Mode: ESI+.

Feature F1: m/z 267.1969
strong (>30%): 239.2006 [C15H27O2+ (loss of CO)] 95.0860 [C7H11+ (loss of C9H16O3)] 267.1952 [C16H27O3+ (precursor)] 81.0705 [C6H9+ (loss of C10H18O3)] 109.1016 [C8H13+ (loss of C8H14O3)] 265.2163 69.0706 [C5H9+ (loss of C11H18O3)]
medium (5-30%): 133.1011 [C10H13+ (loss of C6H14O3)] 121.1015 [C9H13+ (loss of C7H14O3)] 83.0861 [C6H11+ (loss of C10H16O3)]
Assignment: Ion formula C16H27O3+; adduct and structure open. Elutes at 10.7 min.

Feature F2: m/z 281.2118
strong (>30%): 95.0860 [C7H11+ (loss of C10H18O3)] 279.1955 81.0705 [C6H9+] 111.0444 109.1015 [C8H13+ (loss of C9H16O3)] 121.1014 [C9H13+ (loss of C8H16O3)] 67.0549 [C5H7+] 249.1850 135.1169 [C10H15+ (loss of C7H14O3)] 69.0706 [C5H9+]
Assignment: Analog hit: FA 18:2;O | [M+H-H2O]+ | delta +1.9793 | +O -CH2. (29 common, 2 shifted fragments) That gives C17H29O3+. The link is tentative. Elutes at 10.8 min.

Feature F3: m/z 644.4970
strong (>30%): 89.0603 [C4H9O2+] 133.0861 [C6H13O3+] 459.2803 [C20H43O11+ (loss of C12H27N)]
medium (5-30%): 177.1123 [C8H17O4+] 87.0446 [C4H7O2+] 460.2840
weak (<5%): 221.1388 [C10H21O5+] 131.0707 134.0893 90.0636
Assignment: Likely formula C32H66O11 ([M+NH4]+, ion C32H70NO11+). Class: Organooxygen compounds. Elutes at 11.0 min.
Ranked candidates for C32H66O11 [M+NH4]+: CCCCCCCCCCCCOCCOCCOCCOCCOCCOCCOCCOCCOCCOCCO, p=0.37; CC(C)CC(C)CC(CC(C)C)OCCOCCOCCOCCOCCOCCOCCOCCOCCOCCO, p=0.06; CCCCCCCCCCC(C)OCCOCCOCCOCCOCCOCCOCCOCCOCCOCCO (in silico), p=0.04; other, p=0.53

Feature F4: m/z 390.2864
strong (>30%): 203.1279 [C10H19O4+ (loss of C10H21NO2)] 125.0964 [C8H13O+] 217.1437 [C11H21O4+ (loss of C9H19NO2)] 139.1119 [C9H15O+]
medium (5-30%): 359.2426 [C19H35O6+ (loss of CH5N)] 97.1017 [C7H13+] 121.1014 [C9H13+] 185.1174 [C10H17O3+] 107.0859 [C8H11+] 153.0911 [C9H13O2+]
Assignment: Ion formula C20H40NO6+; adduct and structure open. Class: Fatty Acyls. Elutes at 10.8 min.

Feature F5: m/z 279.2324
strong (>30%): 95.0860 [C7H11+ (loss of C11H20O2)] 111.0444 [C6H7O2+ (loss of C12H24)] 81.0705 [C6H9+ (loss of C12H22O2)] 67.0549 [C5H7+] 109.1016 [C8H13+ (loss of C10H18O2)] 149.0234 121.1014 [C9H13+ (loss of C9H18O2)] 223.2058 [C15H27O+ (loss of C3H4O)] 135.1169 [C10H15+ (loss of C8H16O2)] 93.0704 [C7H9+ (loss of C11H22O2)]
Assignment: Ion formula C18H31O2+; adduct and structure open. Class: Fatty Acyls. Elutes at 10.8 min.

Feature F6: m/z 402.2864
strong (>30%): 109.1016 [C8H13+] 95.0861 [C7H11+] 121.1015 [C9H13+] 335.2216 [C20H31O4+ (loss of CH9NO2)] 81.0705 [C6H9+] 335.2577 133.1014 [C10H13+] 119.0858 [C9H11+] 107.0860 [C8H11+] 147.1170 [C11H15+]
Assignment: Likely formula C21H36O6 ([M+NH4]+, ion C21H40NO6+). Elutes at 10.7 min.

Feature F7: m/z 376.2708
strong (>30%): 115.0757 [C6H11O2+] 111.0445 [C6H7O2+] 143.0704 [C7H11O3+] 109.1016 [C8H13+] 95.0861 [C7H11+] 293.2112 [C18H29O3+ (loss of CH9NO3)] 81.0705 [C6H9+] 325.2366 149.1327 [C11H17+] 129.0549 [C6H9O3+]
Assignment: Likely formula C19H34O6 ([M+NH4]+, ion C19H38NO6+). Class: Fatty Acyls. Elutes at 10.7 min.

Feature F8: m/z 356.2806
strong (>30%): 227.1280 [C12H19O4+ (loss of C8H19N)] 121.0651 [C8H9O+] 165.0912 [C10H13O2+ (loss of C10H25NO2)] 57.0706 [C4H9+]
medium (5-30%): 109.1016 [C8H13+] 95.0861 [C7H11+] 89.0603 81.0706 [C6H9+] 228.1313 121.1015 [C9H13+]
Assignment: Likely formula C20H34O4 ([M+NH4]+, ion C20H38NO4+). Elutes at 10.5 min.
Ranked candidates for C20H34O4 [M+NH4]+: CC(C)(C)CC(C)(C)c1ccc(OCCOCCOCCO)cc1, p=0.44; 2-[2-[2-(2,6-ditert-butylphenoxy)ethoxy]ethoxy]ethanol, CC(C)(C)c1cccc(C(C)(C)C)c1OCCOCCOCCO, p=0.06; other, p=0.50

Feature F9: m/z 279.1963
strong (>30%): 279.1953 [C17H27O3+ (precursor)] 111.0444 [C6H7O2+ (loss of C11H20O)] 95.0860 [C7H11+ (loss of C10H16O3)]
medium (5-30%): 81.0705 [C6H9+ (loss of C11H18O3)] 223.2057 [C15H27O+ (loss of C2O2)] 121.1014 [C9H13+ (loss of C8H14O3)] 109.1016 [C8H13+ (loss of C9H14O3)] 149.0234 67.0549 [C5H7+] 83.0497 [C5H7O+ (loss of C12H20O2)]
Assignment: Ion formula C17H27O3+; adduct and structure open. Elutes at 10.8 min.

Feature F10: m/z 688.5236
strong (>30%): 89.0603 [C4H9O2+] 133.0861 [C6H13O3+]
medium (5-30%): 177.1123 [C8H17O4+] 503.3067 [C22H47O12+ (loss of C12H27N)] 87.0446 [C4H7O2+]
weak (<5%): 221.1388 [C10H21O5+] 504.3112 134.0893 131.0705 95.0861
Assignment: Likely formula C34H70O12 ([M+NH4]+, ion C34H74NO12+). Elutes at 11.0 min.
Ranked candidates for C34H70O12 [M+NH4]+: CCCCCCCCCCCCOCCOCCOCCOCCOCCOCCOCCOCCOCCOCCOCCO, p=0.36; CCCCCCCCCCC(C)OCCOCCOCCOCCOCCOCCOCCOCCOCCOCCOCCO (in silico), p=0.04; other, p=0.60

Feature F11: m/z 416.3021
strong (>30%): 317.2112 [C20H29O3+ (loss of C2H13NO3)] 349.2371 [C21H33O4+ (loss of CH9NO2)] 119.0858 [C9H11+]
medium (5-30%): 275.2004 95.0860 [C7H11+] 307.2265 [C19H31O3+ (loss of C3H11NO3)] 109.1016 [C8H13+] 123.0807 [C8H11O+] 121.1014 [C9H13+] 318.2144
Assignment: Likely formula C22H38O6 ([M+NH4]+, ion C22H42NO6+). Elutes at 10.7 min.

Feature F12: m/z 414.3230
strong (>30%): 271.1540 [C14H23O5+ (loss of C9H21N)] 119.0858 [C9H11+] 121.0651 [C8H9O+] 95.0860 [C7H11+] 89.0603 165.0911 [C10H13O2+] 109.1015 [C8H13+] 71.0862 [C5H11+]
medium (5-30%): 121.1014 [C9H13+] 81.0705 [C6H9+]
Assignment: Ion formula C23H44NO5+; adduct and structure open. Elutes at 10.9 min.

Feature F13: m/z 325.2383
strong (>30%): 57.0706 [C4H9+] 95.0860 [C7H11+] 81.0705 [C6H9+] 109.1016 [C8H13+] 263.2007 [C17H27O2+ (loss of C2H6O2)] 213.1122 [C11H17O4+ (loss of C8H16)] 121.1014 [C9H13+] 307.2263 [C19H31O3+ (loss of H2O)] 293.2111 [C18H29O3+ (loss of CH4O)] 97.1016 [C7H13+]
Assignment: Ion formula C19H33O4+; adduct and structure open. Elutes at 10.8 min.

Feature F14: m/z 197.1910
strong (>30%): 85.0654 [C5H9O+ (loss of C8H16)] 57.0706 [C4H9+ (loss of C9H16O)] 95.0860 [C7H11+ (loss of C6H14O)] 109.1015 [C8H13+ (loss of C5H12O)] 197.1901 [C13H25O+ (precursor)] 81.0705 [C6H9+ (loss of C7H16O)]
medium (5-30%): 123.1170 [C9H15+ (loss of C4H10O)] 69.0706 [C5H9+ (loss of C8H16O)] 71.0498 [C4H7O+ (loss of C9H18)] 179.1795 [C13H23+ (loss of H2O)]
Assignment: Ion formula C13H25O+; adduct and structure open. Elutes at 10.6 min.

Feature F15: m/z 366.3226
strong (>30%): 89.0603 349.2950 [C19H41O5+ (loss of NH3)] 195.1230 [C8H19O5+ (loss of C11H25N)] 133.0861 57.0706 [C4H9+]
medium (5-30%): 95.0861 [C7H11+] 71.0863 [C5H11+] 85.1018 [C6H13+] 109.1016 [C8H13+] 121.1015 [C9H13+]
Assignment: Likely formula C19H40O5 ([M+NH4]+, ion C19H44NO5+). Class: Organooxygen compounds. Elutes at 10.8 min.
Ranked candidates for C19H40O5 [M+NH4]+: 2-[2-[2-(2-undecoxyethoxy)ethoxy]ethoxy]ethanol, CCCCCCCCCCCOCCOCCOCCOCCO, p=0.50; 2-[2-[2-[2-(9-methyldecoxy)ethoxy]ethoxy]ethoxy]ethanol, CC(C)CCCCCCCCOCCOCCOCCOCCO, p=0.04; other, p=0.46

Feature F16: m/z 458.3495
strong (>30%): 315.1802 [C16H27O6+ (loss of C9H21N)] 89.0603 121.0651 [C8H9O+] 133.0861 165.0912 [C10H13O2+] 441.3223 [C25H45O6+ (loss of NH3)] 71.0862 [C5H11+]
medium (5-30%): 109.1016 [C8H13+] 95.0861 [C7H11+] 57.0706 [C4H9+]
Assignment: Likely formula C25H44O6 ([M+NH4]+, ion C25H48NO6+). Elutes at 10.9 min.
Ranked candidates for C25H44O6 [M+NH4]+: CCCCCCC(C)(C)c1ccc(OCCOCCOCCOCCOCCO)cc1, p=0.15; CCCCCCCCCc1ccc(OCCOCCOCCOCCOCCO)cc1, p=0.12; other, p=0.73

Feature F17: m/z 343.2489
strong (>30%): 297.2059 [C17H29O4+ (loss of C2H6O)] 279.1954 [C17H27O3+ (loss of C2H8O2)] 223.2057 [C15H27O+ (loss of C4H8O4)]
medium (5-30%): 111.0444 [C6H7O2+] 251.2005 [C16H27O2+ (loss of C3H8O3)] 298.2093 95.0860 [C7H11+] 121.1014 [C9H13+] 81.0705 [C6H9+] 109.1016 [C8H13+]
Assignment: Likely formula C19H34O5 ([M+H]+, ion C19H35O5+). Class: Fatty Acyls. Elutes at 10.8 min.

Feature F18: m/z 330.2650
strong (>30%): 263.2006 [C17H27O2+ (loss of CH9NO2)]
medium (5-30%): 264.2041 299.2216 [C17H31O4+ (loss of CH5N)] 235.2058 [C16H27O+ (loss of C2H9NO3)] 281.2113 [C17H29O3+ (loss of CH7NO)] 95.0861 [C7H11+] 109.1016 [C8H13+] 121.1014 [C9H13+] 135.1170 [C10H15+ (loss of C8H21NO4)] 81.0705 [C6H9+]
Assignment: Ion formula C18H36NO4+; adduct and structure open. Elutes at 10.6 min.

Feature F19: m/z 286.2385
strong (>30%): 209.1902 [C14H25O+ (loss of C2H7NO2)] 284.3314 85.0654 [C5H9O+] 255.1955 [C15H27O3+ (loss of CH5N)]
medium (5-30%): 57.0706 [C4H9+] 191.1796 [C14H23+ (loss of C2H9NO3)] 269.2113 [C16H29O3+ (loss of NH3)] 109.1016 [C8H13+ (loss of C8H19NO3)] 249.1850 135.1170 [C10H15+ (loss of C6H17NO3)]
Assignment: Likely formula C16H28O3 ([M+NH4]+, ion C16H32NO3+). Elutes at 10.5 min.

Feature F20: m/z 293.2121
strong (>30%): 293.2108 [C18H29O3+ (precursor)]
medium (5-30%): 81.0705 [C6H9+] 95.0861 [C7H11+ (loss of C11H18O3)] 109.1016 [C8H13+ (loss of C10H16O3)] 121.1015 [C9H13+ (loss of C9H16O3)] 67.0549 [C5H7+] 93.0704 [C7H9+] 107.0860 [C8H11+ (loss of C10H18O3)] 277.2164 275.2007 [C18H27O2+ (loss of H2O)]
Assignment: Ion formula C18H29O3+; adduct and structure open. Elutes at 10.7 min.

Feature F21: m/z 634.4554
strong (>30%): 89.0603 [C4H9O2+] 133.0861 [C6H13O3+] 291.2320 [C19H31O2+] 71.0863 [C5H11+]
medium (5-30%): 177.1124 [C8H17O4+] 247.2059 [C17H27O+] 85.1018 [C6H13+] 87.0446 [C4H7O2+] 121.0650 [C8H9O+] 57.0706 [C4H9+]
Assignment: Level 2: Nonoxynol-9 | C33H60O10 | [M+NH4]+ | C(CCCCCCCC)c1ccc(OCCOCCOCCOCCOCCOCCOCCOCCOCCO)cc1. Compound class: Benzenoids / Phenol ethers. Elutes at 10.9 min.

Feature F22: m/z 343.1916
strong (>30%): 311.1641 [C20H23O3+ (loss of CH4O)] 269.1537 [C18H21O2+ (loss of C3H6O2)] 343.1898 [C21H27O4+ (precursor)]
medium (5-30%): 312.1673 95.0860 [C7H11+] 295.2270 277.2164 283.1694 [C19H23O2+ (loss of C2H4O2)] 109.1016 [C8H13+] 81.0705 [C6H9+]
Assignment: Ion formula C21H27O4+; adduct and structure open. Elutes at 10.6 min.

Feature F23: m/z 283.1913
strong (>30%): 265.1799 [C16H25O3+ (loss of H2O)] 209.1902 [C14H25O+ (loss of C2H2O3)] 111.0444 [C6H7O2+ (loss of C10H20O2)] 283.1904 [C16H27O4+ (precursor)] 237.1850 [C15H25O2+ (loss of CH2O2)] 95.0861 [C7H11+ (loss of C9H16O4)]
medium (5-30%): 109.1016 [C8H13+ (loss of C8H14O4)] 121.1015 [C9H13+ (loss of C7H14O4)] 81.0706 [C6H9+] 83.0498 [C5H7O+]
Assignment: Ion formula C16H27O4+; adduct and structure open. Elutes at 10.5 min.

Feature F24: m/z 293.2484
strong (>30%): 95.0861 [C7H11+ (loss of C12H22O2)] 81.0705 [C6H9+] 109.1016 [C8H13+ (loss of C11H20O2)] 293.2473 [C19H33O2+ (precursor)] 67.0550 [C5H7+] 123.1171 [C9H15+ (loss of C10H18O2)] 121.1015 [C9H13+ (loss of C10H20O2)]
medium (5-30%): 135.1170 [C10H15+ (loss of C9H18O2)] 107.0860 [C8H11+ (loss of C11H22O2)] 93.0705 [C7H9+]
Assignment: Ion formula C19H33O2+; adduct and structure open. Class: Fatty Acyls. Elutes at 11.0 min.

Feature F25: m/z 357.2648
strong (>30%): 293.2111 [C18H29O3+ (loss of C2H8O2)] 95.0860 [C7H11+] 275.2007 [C18H27O2+ (loss of C2H10O3)] 109.1016 [C8H13+] 81.0705 [C6H9+] 279.2318 [C18H31O2+ (loss of C2H6O3)] 121.1014 [C9H13+] 123.1171 [C9H15+]
medium (5-30%): 135.1169 [C10H15+] 325.2367 [C19H33O4+ (loss of CH4O)]
Assignment: Likely formula C20H36O5 ([M+H]+, ion C20H37O5+). Elutes at 10.7 min.

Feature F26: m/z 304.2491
strong (>30%): 273.2060 [C15H29O4+ (loss of CH5N)]
medium (5-30%): 95.0860 [C7H11+] 177.1639 [C13H21+ (loss of C3H13NO4)] 121.1014 [C9H13+ (loss of C7H21NO4)] 195.1745 [C13H23O+ (loss of C3H11NO3)] 81.0705 [C6H9+] 109.1015 [C8H13+ (loss of C8H21NO4)] 274.2094 135.1169 [C10H15+ (loss of C6H19NO4)] 107.0859 [C8H11+ (loss of C8H23NO4)]
Assignment: Likely formula C16H30O4 ([M+NH4]+, ion C16H34NO4+). Elutes at 11.0 min.

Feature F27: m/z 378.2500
strong (>30%): 129.0184 [C5H5O4+] 185.0810 [C9H13O4+ (loss of C9H23NO3)]
medium (5-30%): 259.1542 [C13H23O5+ (loss of C5H13NO2)] 125.0600 [C7H9O2+] 111.0809 [C7H11O+] 143.0704 [C7H11O3+] 69.0705 [C5H9+] 95.0860 [C7H11+] 157.0860 [C8H13O3+] 157.0131 [C6H5O5+]
Assignment: Tributyl citrate, CCCCOC(=O)CC(O)(CC(=O)OCCCC)C(=O)OCCCC or a close isomer (C18H32O7, [M+NH4]+). Class: Carboxylic acids and derivatives. Elutes at 10.6 min.
Ranked candidates for C18H32O7 [M+NH4]+: Tributyl citrate, CCCCOC(=O)CC(O)(CC(=O)OCCCC)C(=O)OCCCC, p=0.27; tris(2-methylpropyl) 2-hydroxypropane-1,2,3-tricarboxylate, CC(C)COC(=O)CC(O)(CC(=O)OCC(C)C)C(=O)OCC(C)C, p=0.05; other, p=0.68

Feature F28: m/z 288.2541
strong (>30%): 257.2112 [C15H29O3+ (loss of CH5N)] 104.0711 [C4H10NO2+ (loss of C12H24O)] 95.0860 [C7H11+ (loss of C9H23NO3)]
medium (5-30%): 109.1016 [C8H13+ (loss of C8H21NO3)] 81.0705 [C6H9+] 133.1013 [C10H13+ (loss of C6H21NO3)] 121.1015 [C9H13+ (loss of C7H21NO3)] 147.1169 [C11H15+ (loss of C5H19NO3)] 69.0706 [C5H9+] 159.1170
Assignment: Best ion formula, uncertain: C16H34NO3+. Elutes at 10.9 min.

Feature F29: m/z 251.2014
strong (>30%): 251.2005 [C16H27O2+ (precursor)]
medium (5-30%): 111.0444 [C6H7O2+ (loss of C10H20)] 95.0860 [C7H11+ (loss of C9H16O2)] 81.0705 [C6H9+ (loss of C10H18O2)] 121.1014 [C9H13+ (loss of C7H14O2)] 109.1015 [C8H13+ (loss of C8H14O2)] 93.0704 [C7H9+ (loss of C9H18O2)] 125.0599 [C7H9O2+ (loss of C9H18)] 135.1169 [C10H15+ (loss of C6H12O2)] 233.1900 [C16H25O+ (loss of H2O)]
Assignment: Ion formula C16H27O2+; adduct and structure open. Elutes at 10.8 min.

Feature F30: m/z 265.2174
strong (>30%): 265.2162 [C17H29O2+ (precursor)] 239.2005 [C15H27O2+ (loss of C2H2)] 95.0860 [C7H11+ (loss of C10H18O2)] 81.0705 [C6H9+ (loss of C11H20O2)] 109.1015 [C8H13+ (loss of C9H16O2)] 263.2006
medium (5-30%): 133.1013 [C10H13+ (loss of C7H16O2)] 69.0705 [C5H9+ (loss of C12H20O2)] 121.1014 [C9H13+ (loss of C8H16O2)] 67.0549 [C5H7+ (loss of C12H22O2)]
Assignment: Ion formula C17H29O2+; adduct and structure open. Class: Fatty Acyls. Elutes at 10.7 min.

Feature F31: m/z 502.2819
strong (>30%): 502.2809 [C28H40NO7+ (precursor)]
medium (5-30%): 470.2547 [C27H36NO6+ (loss of CH4O)] 95.0860 [C7H11+] 109.1016 [C8H13+] 81.0706 [C6H9+] 123.1172 [C9H15+] 121.1014 [C9H13+] 107.0860 [C8H11+] 378.1545 [C19H24NO7+ (loss of C9H16)] 89.0604
Assignment: Ion formula C28H40NO7+; adduct and structure open. Elutes at 11.0 min.

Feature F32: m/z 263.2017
strong (>30%): 263.2005 [C17H27O2+ (precursor)] 121.1014 [C9H13+ (loss of C8H14O2)]
medium (5-30%): 93.0704 [C7H9+ (loss of C10H18O2)] 135.1169 [C10H15+ (loss of C7H12O2)] 107.0859 [C8H11+ (loss of C9H16O2)] 261.1849 95.0860 [C7H11+ (loss of C10H16O2)] 81.0705 [C6H9+ (loss of C11H18O2)] 235.2057 [C16H27O+ (loss of CO)] 245.1901 [C17H25O+ (loss of H2O)]
Assignment: Ion formula C17H27O2+; adduct and structure open. Elutes at 10.8 min.

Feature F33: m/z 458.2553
strong (>30%): 440.2436 [C26H34NO5+ (loss of H2O)] 236.0556 [C11H10NO5+] 456.4416 109.1016 [C8H13+] 222.0401 [C10H8NO5+] 95.0861 [C7H11+]
medium (5-30%): 149.1326 [C11H17+] 213.1852 [C13H25O2+] 441.2465 89.0603
Assignment: Ion formula C26H36NO6+; adduct and structure open. Elutes at 11.0 min.

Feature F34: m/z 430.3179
strong (>30%): 331.2268 [C21H31O3+ (loss of C2H13NO3)] 363.2532 [C22H35O4+ (loss of CH9NO2)] 95.0861 [C7H11+] 109.1016 [C8H13+] 289.2163 81.0706 [C6H9+]
medium (5-30%): 123.0807 [C8H11O+] 133.1013 [C10H13+] 121.1015 [C9H13+] 107.0860 [C8H11+]
Assignment: Likely formula C23H40O6 ([M+NH4]+, ion C23H44NO6+). Elutes at 11.0 min.

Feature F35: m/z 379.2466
strong (>30%): 379.2459 [C20H36NaO5+ (precursor)]
medium (5-30%): 195.1229 [C8H19O5+ (loss of C12H17Na)] 89.0603 227.2006 [C14H27O2+ (loss of C6H9NaO3)] 133.0861
weak (<5%): 95.0860 [C7H11+] 121.1014 [C9H13+] 109.1016 [C8H13+] 228.2041 57.0706 [C4H9+]
Assignment: Likely formula C20H36O5 ([M+Na]+, ion C20H36NaO5+). Elutes at 10.8 min.

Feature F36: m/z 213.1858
strong (>30%): 163.1482 [C12H19+ (loss of CH6O2)] 181.1589 [C12H21O+ (loss of CH4O)] 83.0861 [C6H11+ (loss of C7H14O2)] 107.0859 [C8H11+ (loss of C5H14O2)] 97.1017 [C7H13+ (loss of C6H12O2)] 81.0705 [C6H9+ (loss of C7H16O2)] 95.0860 [C7H11+ (loss of C6H14O2)]
medium (5-30%): 69.0706 [C5H9+ (loss of C8H16O2)] 121.1015 55.0550 [C4H7+ (loss of C9H18O2)]
Assignment: Ion formula C13H25O2+; adduct and structure open. Elutes at 10.7 min.
Ranked candidates for C13H26O3 [M+H-H2O]+: methyl 5-hydroxydodecanoate, CCCCCCCC(O)CCCC(=O)OC, p=0.07; methyl 10-hydroxydodecanoate, CCC(O)CCCCCCCCC(=O)OC, p=0.05; methyl 4-hydroxydodecanoate, CCCCCCCCC(O)CCC(=O)OC, p=0.03; other, p=0.85

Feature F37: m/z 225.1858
strong (>30%): 95.0861 [C7H11+ (loss of C7H14O2)] 57.0706 [C4H9+ (loss of C10H16O2)] 223.1693 85.0654 [C5H9O+ (loss of C9H16O)] 109.1016 [C8H13+ (loss of C6H12O2)] 81.0705 [C6H9+ (loss of C8H16O2)] 107.0860 [C8H11+ (loss of C6H14O2)] 225.1849 [C14H25O2+ (precursor)] 123.1171 [C9H15+ (loss of C5H10O2)] 223.1484
Assignment: Ion formula C14H25O2+; adduct and structure open. Elutes at 10.6 min.

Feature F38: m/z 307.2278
strong (>30%): 275.2006 [C18H27O2+ (loss of CH4O)] 307.2263 [C19H31O3+ (precursor)]
medium (5-30%): 95.0860 [C7H11+] 247.2057 [C17H27O+ (loss of C2H4O2)] 81.0705 [C6H9+] 109.1016 [C8H13+ (loss of C11H18O3)] 107.0860 [C8H11+] 121.1014 [C9H13+ (loss of C10H18O3)] 135.1170 [C10H15+ (loss of C9H16O3)] 277.1799
Assignment: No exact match. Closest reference: FA 18:2;O3 ([M+H-2H2O]+ 293.2111), shifted by +14.0157 (+CH2). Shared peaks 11, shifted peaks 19. That gives C19H31O3+. The link is tentative. Elutes at 10.7 min.

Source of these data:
Listed for the study as a whole: Synechococcus, environmental samples
Acquired on: Q Exactive HF-X
Preparation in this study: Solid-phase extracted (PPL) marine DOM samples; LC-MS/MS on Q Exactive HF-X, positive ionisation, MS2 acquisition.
Method: positive mode, MS2, Q Exactive HF-X
Data set: DOM Interlab-LCMS 2021 - lab 18
